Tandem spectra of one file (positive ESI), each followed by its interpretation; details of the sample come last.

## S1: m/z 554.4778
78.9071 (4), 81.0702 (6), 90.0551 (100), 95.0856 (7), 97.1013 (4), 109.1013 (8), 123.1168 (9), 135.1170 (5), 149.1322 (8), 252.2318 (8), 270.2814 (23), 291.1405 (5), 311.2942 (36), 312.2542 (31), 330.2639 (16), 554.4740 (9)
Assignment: Ion formula C33H64NO5+; adduct and structure open. Likely class: Carboxylic acids and derivatives. (p = 1.00). RT = 782 s.
Assigned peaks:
  m/z 81.0702 C6H9+
  m/z 90.0551 C3H8NO2+
  m/z 95.0856 C7H11+
  m/z 97.1013 C7H13+
  m/z 109.1013 C8H13+
  m/z 123.1168 C9H15+
  m/z 135.1170 C10H15+
  m/z 149.1322 C11H17+
  m/z 252.2318 C16H30NO+
  m/z 311.2942 C20H39O2+
  m/z 312.2542 C18H34NO3+
  m/z 330.2639 C18H36NO4+
  m/z 554.4740 C33H64NO5+ (precursor)

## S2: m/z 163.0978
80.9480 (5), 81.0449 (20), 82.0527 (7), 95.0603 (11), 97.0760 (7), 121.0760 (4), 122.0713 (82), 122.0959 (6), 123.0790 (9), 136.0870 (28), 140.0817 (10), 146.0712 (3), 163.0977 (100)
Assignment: Ion formula C8H11N4+; adduct and structure open. (p = 1.00). RT = 783 s.
Assigned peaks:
  m/z 81.0449 C4H5N2+ loss of C4H6N2
  m/z 95.0603 C5H7N2+ loss of C3H4N2
  m/z 97.0760 C5H9N2+ loss of C3H2N2
  m/z 121.0760 C7H9N2+ loss of CH2N2
  m/z 122.0713 C6H8N3+ loss of C2H3N
  m/z 123.0790 C6H9N3+•
  m/z 136.0870 C7H10N3+ loss of HCN
  m/z 163.0977 C8H11N4+ (precursor)

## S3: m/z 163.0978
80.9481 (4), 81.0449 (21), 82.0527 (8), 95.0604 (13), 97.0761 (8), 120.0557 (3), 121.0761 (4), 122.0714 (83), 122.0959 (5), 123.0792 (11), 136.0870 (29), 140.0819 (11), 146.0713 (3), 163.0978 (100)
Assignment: Ion formula C8H11N4+; adduct and structure open. (p = 1.00). RT = 777 s.
Assigned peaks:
  m/z 81.0449 C4H5N2+ loss of C4H6N2
  m/z 95.0604 C5H7N2+ loss of C3H4N2
  m/z 97.0761 C5H9N2+ loss of C3H2N2
  m/z 121.0761 C7H9N2+ loss of CH2N2
  m/z 122.0714 C6H8N3+ loss of C2H3N
  m/z 123.0792 C6H9N3+•
  m/z 136.0870 C7H10N3+ loss of HCN
  m/z 146.0713 C8H8N3+ loss of NH3
  m/z 163.0978 C8H11N4+ (precursor)

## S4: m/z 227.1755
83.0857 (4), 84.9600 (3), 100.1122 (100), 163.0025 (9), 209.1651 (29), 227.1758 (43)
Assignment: Ion formula C12H23N2O2+; adduct and structure open. (p = 1.00). RT = 864 s.
Assigned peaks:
  m/z 83.0857 C6H11+
  m/z 100.1122 C6H14N+
  m/z 209.1651 C12H21N2O+ loss of H2O
  m/z 227.1758 C12H23N2O2+ (precursor)

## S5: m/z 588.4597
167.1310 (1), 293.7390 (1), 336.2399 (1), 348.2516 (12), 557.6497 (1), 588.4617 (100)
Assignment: C34H63NNaO5+; most likely C34H63NO5 as [M+Na]+. No structure assigned. Likely class: Carboxylic acids and derivatives. Another ion of the same compound would help confirm this. (p = 0.91). RT = 760 s.
Assigned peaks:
  m/z 348.2516 C19H35NNaO3+
  m/z 588.4617 C34H63NNaO5+ (precursor)

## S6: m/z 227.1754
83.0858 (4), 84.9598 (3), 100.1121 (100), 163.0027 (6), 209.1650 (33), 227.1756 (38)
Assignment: Ion formula C12H23N2O2+; adduct and structure open. (p = 1.00). RT = 853 s.
Assigned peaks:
  m/z 83.0858 C6H11+
  m/z 100.1121 C6H14N+
  m/z 209.1650 C12H21N2O+ loss of H2O
  m/z 227.1756 C12H23N2O2+ (precursor)

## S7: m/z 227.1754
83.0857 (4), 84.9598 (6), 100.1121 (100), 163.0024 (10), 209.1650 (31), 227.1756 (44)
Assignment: C12H23N2O2+; most likely C12H22N2O2 as [M+H]+. No structure assigned. (p = 0.93). RT = 881 s.
Possible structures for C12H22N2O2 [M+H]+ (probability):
  1,8-diazacyclotetradecane-2,7-dione, O=C1CCCCC(=O)NCCCCCCN1, p=0.32
  not listed, p=0.68
Assigned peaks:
  m/z 83.0857 C6H11+
  m/z 100.1121 C6H14N+
  m/z 209.1650 C12H21N2O+ loss of H2O
  m/z 227.1756 C12H23N2O2+ (precursor)

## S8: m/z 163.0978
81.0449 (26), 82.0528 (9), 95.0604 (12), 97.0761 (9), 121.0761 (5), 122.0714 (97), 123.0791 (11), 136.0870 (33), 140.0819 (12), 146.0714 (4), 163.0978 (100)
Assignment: Ion formula C8H11N4+; adduct and structure open. (p = 1.00). RT = 754 s.
Assigned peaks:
  m/z 81.0449 C4H5N2+ loss of C4H6N2
  m/z 95.0604 C5H7N2+ loss of C3H4N2
  m/z 97.0761 C5H9N2+ loss of C3H2N2
  m/z 121.0761 C7H9N2+ loss of CH2N2
  m/z 122.0714 C6H8N3+ loss of C2H3N
  m/z 123.0791 C6H9N3+•
  m/z 136.0870 C7H10N3+ loss of HCN
  m/z 146.0714 C8H8N3+ loss of NH3
  m/z 163.0978 C8H11N4+ (precursor)

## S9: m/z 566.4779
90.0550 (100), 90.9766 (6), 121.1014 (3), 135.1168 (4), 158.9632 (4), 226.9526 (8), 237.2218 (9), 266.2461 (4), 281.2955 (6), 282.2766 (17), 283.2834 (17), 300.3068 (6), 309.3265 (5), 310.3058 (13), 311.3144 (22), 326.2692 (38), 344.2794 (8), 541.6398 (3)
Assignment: C34H64NO5+; most likely C34H63NO5 as [M+H]+. No structure assigned. Likely class: Carboxylic acids and derivatives. (p = 0.93). RT = 777 s.
Possible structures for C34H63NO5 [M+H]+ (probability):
  COC(=O)CNC(=O)CC(CCCCCCCCCCC(C)C)OC(=O)CCC=CCCCCCCCC(C)C (in silico), p=0.21
  not listed, p=0.79
Assigned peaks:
  m/z 90.0550 C3H8NO2+
  m/z 237.2218 C16H29O+
  m/z 326.2692 C19H36NO3+
  m/z 344.2794 C19H38NO4+

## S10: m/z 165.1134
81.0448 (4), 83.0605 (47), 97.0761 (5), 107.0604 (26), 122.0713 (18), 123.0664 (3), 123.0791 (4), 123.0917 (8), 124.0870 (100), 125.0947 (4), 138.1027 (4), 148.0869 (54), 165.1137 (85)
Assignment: Ion formula C8H13N4+; adduct and structure open. (p = 1.00). RT = 776 s.
Assigned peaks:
  m/z 81.0448 C4H5N2+ loss of C4H8N2
  m/z 83.0605 C4H7N2+ loss of C4H6N2
  m/z 97.0761 C5H9N2+ loss of C3H4N2
  m/z 107.0604 C6H7N2+ loss of C2H6N2
  m/z 122.0713 C6H8N3+ loss of C2H5N
  m/z 123.0917 C7H11N2+ loss of CH2N2
  m/z 124.0870 C6H10N3+ loss of C2H3N
  m/z 138.1027 C7H12N3+ loss of HCN
  m/z 148.0869 C8H10N3+ loss of NH3
  m/z 165.1137 C8H13N4+ (precursor)

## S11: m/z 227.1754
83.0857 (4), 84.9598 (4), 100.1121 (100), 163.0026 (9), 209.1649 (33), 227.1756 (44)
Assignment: Ion formula C12H23N2O2+; adduct and structure open. (p = 1.00). RT = 875 s.
Assigned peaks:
  m/z 83.0857 C6H11+
  m/z 100.1121 C6H14N+
  m/z 209.1649 C12H21N2O+ loss of H2O
  m/z 227.1756 C12H23N2O2+ (precursor)

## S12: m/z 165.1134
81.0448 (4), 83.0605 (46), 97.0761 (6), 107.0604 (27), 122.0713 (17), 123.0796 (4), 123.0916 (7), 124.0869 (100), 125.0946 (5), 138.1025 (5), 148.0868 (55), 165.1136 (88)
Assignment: Ion formula C8H13N4+; adduct and structure open. (p = 1.00). RT = 764 s.
Assigned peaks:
  m/z 83.0605 C4H7N2+ loss of C4H6N2
  m/z 97.0761 C5H9N2+ loss of C3H4N2
  m/z 107.0604 C6H7N2+ loss of C2H6N2
  m/z 122.0713 C6H8N3+ loss of C2H5N
  m/z 123.0916 C7H11N2+ loss of CH2N2
  m/z 124.0869 C6H10N3+ loss of C2H3N
  m/z 138.1025 C7H12N3+ loss of HCN
  m/z 148.0868 C8H10N3+ loss of NH3
  m/z 165.1136 C8H13N4+ (precursor)

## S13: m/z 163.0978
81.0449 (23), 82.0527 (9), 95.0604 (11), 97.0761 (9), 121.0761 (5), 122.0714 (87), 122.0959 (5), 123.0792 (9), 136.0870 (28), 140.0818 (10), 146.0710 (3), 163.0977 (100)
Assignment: Ion formula C8H11N4+; adduct and structure open. (p = 1.00). RT = 770 s.
Assigned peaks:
  m/z 81.0449 C4H5N2+ loss of C4H6N2
  m/z 95.0604 C5H7N2+ loss of C3H4N2
  m/z 97.0761 C5H9N2+ loss of C3H2N2
  m/z 121.0761 C7H9N2+ loss of CH2N2
  m/z 122.0714 C6H8N3+ loss of C2H3N
  m/z 123.0792 C6H9N3+•
  m/z 136.0870 C7H10N3+ loss of HCN
  m/z 146.0710 C8H8N3+ loss of NH3
  m/z 163.0977 C8H11N4+ (precursor)

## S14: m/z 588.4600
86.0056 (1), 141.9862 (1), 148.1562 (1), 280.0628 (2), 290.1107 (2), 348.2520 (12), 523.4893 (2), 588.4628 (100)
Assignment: C34H63NNaO5+; most likely C34H63NO5 as [M+Na]+. No structure assigned. Likely class: Carboxylic acids and derivatives. Another ion of the same compound would help confirm this. (p = 0.92). RT = 754 s.
Assigned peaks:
  m/z 348.2520 C19H35NNaO3+
  m/z 588.4628 C34H63NNaO5+ (precursor)

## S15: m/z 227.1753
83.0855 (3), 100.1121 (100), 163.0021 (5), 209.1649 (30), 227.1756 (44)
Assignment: Ion formula C12H23N2O2+; adduct and structure open. (p = 1.00). RT = 848 s.
Assigned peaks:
  m/z 100.1121 C6H14N+
  m/z 209.1649 C12H21N2O+ loss of H2O
  m/z 227.1756 C12H23N2O2+ (precursor)

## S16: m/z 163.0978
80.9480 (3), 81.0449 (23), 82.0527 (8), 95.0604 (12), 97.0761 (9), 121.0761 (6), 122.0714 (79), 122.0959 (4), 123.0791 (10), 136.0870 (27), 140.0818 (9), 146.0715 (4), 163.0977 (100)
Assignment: Ion formula C8H11N4+; adduct and structure open. (p = 1.00). RT = 759 s.
Assigned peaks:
  m/z 81.0449 C4H5N2+ loss of C4H6N2
  m/z 95.0604 C5H7N2+ loss of C3H4N2
  m/z 97.0761 C5H9N2+ loss of C3H2N2
  m/z 121.0761 C7H9N2+ loss of CH2N2
  m/z 122.0714 C6H8N3+ loss of C2H3N
  m/z 123.0791 C6H9N3+•
  m/z 136.0870 C7H10N3+ loss of HCN
  m/z 146.0715 C8H8N3+ loss of NH3
  m/z 163.0977 C8H11N4+ (precursor)

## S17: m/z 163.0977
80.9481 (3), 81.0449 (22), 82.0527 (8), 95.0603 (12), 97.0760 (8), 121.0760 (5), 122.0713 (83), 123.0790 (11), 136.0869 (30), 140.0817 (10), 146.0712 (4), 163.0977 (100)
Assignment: Ion formula C8H11N4+; adduct and structure open. (p = 1.00). RT = 764 s.
Assigned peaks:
  m/z 81.0449 C4H5N2+ loss of C4H6N2
  m/z 95.0603 C5H7N2+ loss of C3H4N2
  m/z 97.0760 C5H9N2+ loss of C3H2N2
  m/z 121.0760 C7H9N2+ loss of CH2N2
  m/z 122.0713 C6H8N3+ loss of C2H3N
  m/z 123.0790 C6H9N3+•
  m/z 136.0869 C7H10N3+ loss of HCN
  m/z 146.0712 C8H8N3+ loss of NH3
  m/z 163.0977 C8H11N4+ (precursor)

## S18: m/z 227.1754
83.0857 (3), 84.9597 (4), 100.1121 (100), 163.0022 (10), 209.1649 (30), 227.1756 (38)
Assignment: C12H23N2O2+; most likely C12H22N2O2 as [M+H]+. No structure assigned. (p = 0.93). RT = 891 s.
Possible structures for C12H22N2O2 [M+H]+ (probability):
  1,8-diazacyclotetradecane-2,7-dione, O=C1CCCCC(=O)NCCCCCCN1, p=0.32
  not listed, p=0.68
Assigned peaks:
  m/z 100.1121 C6H14N+
  m/z 209.1649 C12H21N2O+ loss of H2O
  m/z 227.1756 C12H23N2O2+ (precursor)

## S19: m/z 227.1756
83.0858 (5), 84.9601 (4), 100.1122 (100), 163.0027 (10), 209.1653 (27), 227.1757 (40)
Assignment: Ion formula C12H23N2O2+; adduct and structure open. (p = 1.00). RT = 870 s.
Assigned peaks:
  m/z 83.0858 C6H11+
  m/z 100.1122 C6H14N+
  m/z 209.1653 C12H21N2O+ loss of H2O
  m/z 227.1757 C12H23N2O2+ (precursor)

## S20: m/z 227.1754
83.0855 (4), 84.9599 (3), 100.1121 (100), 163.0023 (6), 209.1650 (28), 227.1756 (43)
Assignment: Ion formula C12H23N2O2+; adduct and structure open. (p = 1.00). RT = 843 s.
Assigned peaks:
  m/z 83.0855 C6H11+
  m/z 100.1121 C6H14N+
  m/z 209.1650 C12H21N2O+ loss of H2O
  m/z 227.1756 C12H23N2O2+ (precursor)

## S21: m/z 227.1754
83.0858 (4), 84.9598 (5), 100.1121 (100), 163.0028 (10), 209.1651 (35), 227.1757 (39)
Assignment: Ion formula C12H23N2O2+; adduct and structure open. (p = 1.00). RT = 886 s.
Assigned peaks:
  m/z 100.1121 C6H14N+
  m/z 209.1651 C12H21N2O+ loss of H2O
  m/z 227.1757 C12H23N2O2+ (precursor)

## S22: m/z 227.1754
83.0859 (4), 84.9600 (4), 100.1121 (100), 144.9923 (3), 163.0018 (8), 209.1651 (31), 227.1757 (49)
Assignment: C12H23N2O2+; most likely C12H22N2O2 as [M+H]+. No structure assigned. (p = 0.93). RT = 832 s.
Possible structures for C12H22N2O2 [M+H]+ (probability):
  1,8-diazacyclotetradecane-2,7-dione, O=C1CCCCC(=O)NCCCCCCN1, p=0.32
  not listed, p=0.68
Assigned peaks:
  m/z 83.0859 C6H11+
  m/z 100.1121 C6H14N+
  m/z 209.1651 C12H21N2O+ loss of H2O
  m/z 227.1757 C12H23N2O2+ (precursor)

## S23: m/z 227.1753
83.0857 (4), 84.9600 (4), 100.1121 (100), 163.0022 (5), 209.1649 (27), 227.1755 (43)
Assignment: Ion formula C12H23N2O2+; adduct and structure open. (p = 1.00). RT = 837 s.
Assigned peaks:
  m/z 100.1121 C6H14N+
  m/z 209.1649 C12H21N2O+ loss of H2O
  m/z 227.1755 C12H23N2O2+ (precursor)

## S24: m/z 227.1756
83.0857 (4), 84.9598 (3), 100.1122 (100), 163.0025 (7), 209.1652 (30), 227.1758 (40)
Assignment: Ion formula C12H23N2O2+; adduct and structure open. (p = 1.00). RT = 859 s.
Assigned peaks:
  m/z 100.1122 C6H14N+
  m/z 209.1652 C12H21N2O+ loss of H2O
  m/z 227.1758 C12H23N2O2+ (precursor)

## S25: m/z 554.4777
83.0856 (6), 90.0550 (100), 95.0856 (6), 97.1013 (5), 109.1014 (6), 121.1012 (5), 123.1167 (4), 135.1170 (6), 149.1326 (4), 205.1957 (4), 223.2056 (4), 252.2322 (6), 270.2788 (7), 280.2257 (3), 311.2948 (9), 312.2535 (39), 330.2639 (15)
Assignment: Ion formula C33H64NO5+; adduct and structure open. Likely class: Carboxylic acids and derivatives. (p = 1.00). RT = 770 s.
Assigned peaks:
  m/z 83.0856 C6H11+
  m/z 90.0550 C3H8NO2+
  m/z 95.0856 C7H11+
  m/z 97.1013 C7H13+
  m/z 109.1014 C8H13+
  m/z 121.1012 C9H13+
  m/z 135.1170 C10H15+
  m/z 149.1326 C11H17+
  m/z 205.1957 C15H25+
  m/z 252.2322 C16H30NO+
  m/z 270.2788 C17H36NO+
  m/z 311.2948 C20H39O2+
  m/z 312.2535 C18H34NO3+
  m/z 330.2639 C18H36NO4+

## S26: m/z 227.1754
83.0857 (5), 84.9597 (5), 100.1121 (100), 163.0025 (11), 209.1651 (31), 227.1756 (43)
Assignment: Ion formula C12H23N2O2+; adduct and structure open. (p = 1.00). RT = 897 s.
Assigned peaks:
  m/z 83.0857 C6H11+
  m/z 100.1121 C6H14N+
  m/z 209.1651 C12H21N2O+ loss of H2O
  m/z 227.1756 C12H23N2O2+ (precursor)

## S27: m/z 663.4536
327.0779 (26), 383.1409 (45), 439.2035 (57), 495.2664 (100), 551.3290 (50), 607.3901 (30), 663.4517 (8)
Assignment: Neutral formula C42H63O4P ([M+H]+); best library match Tris(2,4-di-tert-butylphenyl)phosphate, SMILES CC(C)(C)c1ccc(OP(=O)(Oc2ccc(C(C)(C)C)cc2C(C)(C)C)Oc2ccc(C(C)(C)C)cc2C(C)(C)C)c(C(C)(C)C)c1. Class: Organic acids and derivatives / Organic phosphoric acids and derivatives. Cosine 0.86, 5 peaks. RT = 778 s.
Assigned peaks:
  m/z 383.1409 C22H24O4P+
  m/z 439.2035 C26H32O4P+
  m/z 495.2664 C30H40O4P+
  m/z 551.3290 C34H48O4P+
  m/z 607.3901 C38H56O4P+ loss of C4H8
  m/z 663.4517 C42H64O4P+ (precursor)

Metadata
Instrument: Q Exactive
Sample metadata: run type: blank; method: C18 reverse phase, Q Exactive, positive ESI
Study: Lab ETNP 2017 and 2018
